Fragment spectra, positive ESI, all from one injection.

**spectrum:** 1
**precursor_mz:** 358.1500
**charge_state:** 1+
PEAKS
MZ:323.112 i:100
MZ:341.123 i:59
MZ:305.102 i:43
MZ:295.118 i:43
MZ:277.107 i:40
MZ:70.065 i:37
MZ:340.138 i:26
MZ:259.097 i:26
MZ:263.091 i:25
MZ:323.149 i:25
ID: Composition C16H24NO8+; not identified further. Estimated probability 1.00. RT 3.3 min.
Fragment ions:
- 341.123 C16H21O8+ (NH3 lost)
- 340.138 C16H22NO7+ (H2O lost)
- 323.112 C16H19O7+ (H2O + NH3 lost)
- 305.102 C16H17O6+ (2 H2O + NH3 lost)
- 295.118 C15H19O6+ (CH5NO2 lost)
- 277.107 C15H17O5+ (CH7NO3 lost)
- 263.091 C14H15O5+ (C2H9NO3 lost)
- 259.097 C15H15O4+ (CH9NO4 lost)

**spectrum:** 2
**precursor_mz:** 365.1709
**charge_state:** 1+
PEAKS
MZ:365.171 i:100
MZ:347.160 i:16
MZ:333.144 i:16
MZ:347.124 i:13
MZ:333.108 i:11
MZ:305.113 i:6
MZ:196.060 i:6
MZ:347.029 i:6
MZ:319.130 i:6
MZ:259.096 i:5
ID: Composition C18H25N2O6+; not identified further. Estimated probability 0.97. RT 3.3 min.
Fragment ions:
- 365.171 C18H25N2O6+ (precursor)
- 347.160 C18H23N2O5+ (H2O lost)
- 333.144 C17H21N2O5+ (CH4O lost)
- 305.113 C15H17N2O5+ (C3H8O lost)
- 259.096 C15H15O4+ (C3H10N2O2 lost)
- 196.060 C9H10NO4+ (C9H15NO2 lost)

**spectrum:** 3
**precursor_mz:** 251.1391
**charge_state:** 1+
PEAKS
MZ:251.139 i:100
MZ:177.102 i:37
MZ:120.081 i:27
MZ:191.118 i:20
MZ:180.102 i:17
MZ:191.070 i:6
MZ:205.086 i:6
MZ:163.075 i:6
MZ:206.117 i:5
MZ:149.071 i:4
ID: C13H19N2O3+; most likely C13H18N2O3 as [M+H]+. No structure assigned. Estimated probability 0.98. RT 3.4 min.
Fragment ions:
- 251.139 C13H19N2O3+ (precursor)
- 206.117 C12H16NO2+ (CH3NO lost)
- 205.086 C12H13O3+ (CH6N2 lost)
- 191.118 C11H15N2O+ (C2H4O2 lost)
- 191.070 C11H11O3+ (C2H8N2 lost)
- 180.102 C10H14NO2+ (C3H5NO lost)
- 177.102 C10H13N2O+ (C3H6O2 lost)
- 163.075 C10H11O2+ (C3H8N2O lost)
- 149.071 C8H9N2O+ (C5H10O2 lost)
- 120.081 C8H10N+ (C5H9NO3 lost)
Possible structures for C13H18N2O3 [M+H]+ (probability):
- COC(=O)C(Cc1ccccc1)NC(=O)C(C)N: 0.22
- other: 0.78

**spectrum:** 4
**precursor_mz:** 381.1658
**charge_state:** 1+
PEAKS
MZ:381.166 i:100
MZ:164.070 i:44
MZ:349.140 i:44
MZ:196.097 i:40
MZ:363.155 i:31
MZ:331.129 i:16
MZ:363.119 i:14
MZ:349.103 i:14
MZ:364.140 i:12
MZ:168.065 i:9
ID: Composition C18H25N2O7+; not identified further. Estimated probability 0.99. RT 3.4 min.
Fragment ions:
- 381.166 C18H25N2O7+ (precursor)
- 363.155 C18H23N2O6+ (H2O lost)
- 349.140 C17H21N2O6+ (CH4O lost)
- 331.129 C17H19N2O5+ (CH6O2 lost)
- 196.097 C10H14NO3+ (C8H11NO4 lost)
- 168.065 C8H10NO3+
- 164.070 C9H10NO2+

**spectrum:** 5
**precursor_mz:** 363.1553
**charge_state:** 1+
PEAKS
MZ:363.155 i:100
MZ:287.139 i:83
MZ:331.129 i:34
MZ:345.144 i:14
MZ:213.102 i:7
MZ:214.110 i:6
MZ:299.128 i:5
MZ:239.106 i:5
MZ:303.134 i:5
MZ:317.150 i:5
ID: Composition C18H23N2O6+; not identified further. Estimated probability 0.99. RT 3.4 min.
Fragment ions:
- 363.155 C18H23N2O6+ (precursor)
- 345.144 C18H21N2O5+ (H2O lost)
- 331.129 C17H19N2O5+ (CH4O lost)
- 303.134 C16H19N2O4+ (C2H4O2 lost)
- 287.139 C16H19N2O3+ (C2H4O3 lost)
- 239.106 C16H15O2+ (C2H8N2O4 lost)
- 213.102 C13H13N2O+ (C5H10O5 lost)

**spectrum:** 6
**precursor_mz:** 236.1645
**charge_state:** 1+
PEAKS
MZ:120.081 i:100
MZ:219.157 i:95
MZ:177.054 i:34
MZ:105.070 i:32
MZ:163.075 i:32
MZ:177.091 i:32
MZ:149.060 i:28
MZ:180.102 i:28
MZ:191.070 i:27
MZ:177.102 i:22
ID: Composition C14H22NO2+; not identified further. Estimated probability 0.97. RT 3.4 min.
Fragment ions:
- 180.102 C10H14NO2+ (C4H8 lost)
- 177.091 C11H13O2+ (C3H9N lost)
- 163.075 C10H11O2+ (C4H11N lost)
- 149.060 C9H9O2+ (C5H13N lost)
- 120.081 C8H10N+ (C6H12O2 lost)
- 105.070 C8H9+ (C6H13NO2 lost)

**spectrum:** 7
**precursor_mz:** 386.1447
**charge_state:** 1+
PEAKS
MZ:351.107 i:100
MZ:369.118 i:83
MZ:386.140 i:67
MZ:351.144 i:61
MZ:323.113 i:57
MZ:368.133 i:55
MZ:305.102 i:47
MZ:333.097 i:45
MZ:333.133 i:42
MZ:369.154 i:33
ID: Composition C17H24NO9+; not identified further. Estimated probability 1.00. RT 3.3 min.
Fragment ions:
- 386.140 C17H24NO9+ (precursor)
- 369.118 C17H21O9+ (NH3 lost)
- 368.133 C17H22NO8+ (H2O lost)
- 351.107 C17H19O8+ (H2O + NH3 lost)
- 333.097 C17H17O7+ (2 H2O + NH3 lost)
- 323.113 C16H19O7+ (CH5NO2 lost)
- 305.102 C16H17O6+ (CH7NO3 lost)

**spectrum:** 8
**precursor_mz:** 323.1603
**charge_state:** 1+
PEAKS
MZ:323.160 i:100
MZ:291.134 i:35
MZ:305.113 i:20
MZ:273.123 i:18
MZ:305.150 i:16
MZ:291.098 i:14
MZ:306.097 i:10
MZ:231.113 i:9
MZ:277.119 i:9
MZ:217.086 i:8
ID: Composition C16H23N2O5+; not identified further. Estimated probability 0.99. RT 3.4 min.
Fragment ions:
- 323.160 C16H23N2O5+ (precursor)
- 305.150 C16H21N2O4+ (H2O lost)
- 291.134 C15H19N2O4+ (CH4O lost)
- 273.123 C15H17N2O3+ (CH6O2 lost)
- 231.113 C13H15N2O2+ (C3H8O3 lost)
- 217.086 C13H13O3+ (C3H10N2O2 lost)

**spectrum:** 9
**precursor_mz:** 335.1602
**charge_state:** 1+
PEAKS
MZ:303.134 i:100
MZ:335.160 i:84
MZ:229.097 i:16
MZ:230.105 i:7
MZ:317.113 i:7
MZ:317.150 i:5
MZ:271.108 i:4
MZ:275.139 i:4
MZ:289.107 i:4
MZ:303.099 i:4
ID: Ion formula probably C17H23N2O5+. Estimated probability 0.73. RT 3.3 min.
Fragment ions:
- 335.160 C17H23N2O5+ (precursor)
- 317.150 C17H21N2O4+ (H2O lost)
- 303.134 C16H19N2O4+ (CH4O lost)
- 275.139 C15H19N2O3+ (C2H4O2 lost)
- 271.108 C15H15N2O3+ (C2H8O2 lost)
- 229.097 C13H13N2O2+ (C4H10O3 lost)

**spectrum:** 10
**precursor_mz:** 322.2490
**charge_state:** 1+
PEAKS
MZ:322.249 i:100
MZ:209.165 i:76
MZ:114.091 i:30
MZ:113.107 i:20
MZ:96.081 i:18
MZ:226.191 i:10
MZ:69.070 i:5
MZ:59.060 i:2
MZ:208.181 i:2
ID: Ion formula probably C18H32N3O2+. Estimated probability 0.83. RT 3.3 min.
Fragment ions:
- 322.249 C18H32N3O2+ (precursor)
- 226.191 C12H24N3O+ (C6H8O lost)
- 209.165 C12H21N2O+ (C6H11NO lost)
- 114.091 C6H12NO+
- 113.107 C6H13N2+
- 96.081 C6H10N+
- 69.070 C5H9+

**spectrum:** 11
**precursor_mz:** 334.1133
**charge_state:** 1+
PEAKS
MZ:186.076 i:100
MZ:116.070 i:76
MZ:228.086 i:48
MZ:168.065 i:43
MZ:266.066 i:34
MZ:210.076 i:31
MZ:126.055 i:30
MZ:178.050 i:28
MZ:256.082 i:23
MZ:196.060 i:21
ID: Ion formula probably C13H20NO9+. Estimated probability 0.88. RT 3.4 min.
Fragment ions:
- 266.066 C12H12NO6+ (CH8O3 lost)
- 256.082 C11H14NO6+ (C2H6O3 lost)
- 228.086 C10H14NO5+ (C3H6O4 lost)
- 210.076 C10H12NO4+ (C3H8O5 lost)
- 196.060 C9H10NO4+ (C4H10O5 lost)
- 186.076 C8H12NO4+ (C5H8O5 lost)
- 178.050 C9H8NO3+ (C4H12O6 lost)
- 168.065 C8H10NO3+ (C5H10O6 lost)
- 126.055 C6H8NO2+
- 116.070 C5H10NO2+

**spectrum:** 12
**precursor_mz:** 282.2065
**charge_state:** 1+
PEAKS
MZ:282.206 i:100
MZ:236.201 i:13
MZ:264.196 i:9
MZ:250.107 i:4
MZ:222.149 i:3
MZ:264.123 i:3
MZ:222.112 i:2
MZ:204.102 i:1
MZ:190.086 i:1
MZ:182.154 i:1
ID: Composition C16H28NO3+; not identified further. Estimated probability 0.94. RT 3.3 min.
Fragment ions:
- 282.206 C16H28NO3+ (precursor)
- 264.196 C16H26NO2+ (H2O lost)
- 236.201 C15H26NO+ (CH2O2 lost)
- 222.149 C13H20NO2+ (C3H8O lost)
- 182.154 C11H20NO+ (C5H8O2 lost)

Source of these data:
Mass spectrometer: Orbitrap Fusion Lumos
Run details: material: marine dissolved organic matter; method: positive mode, MS2, Orbitrap Fusion Lumos
Dataset: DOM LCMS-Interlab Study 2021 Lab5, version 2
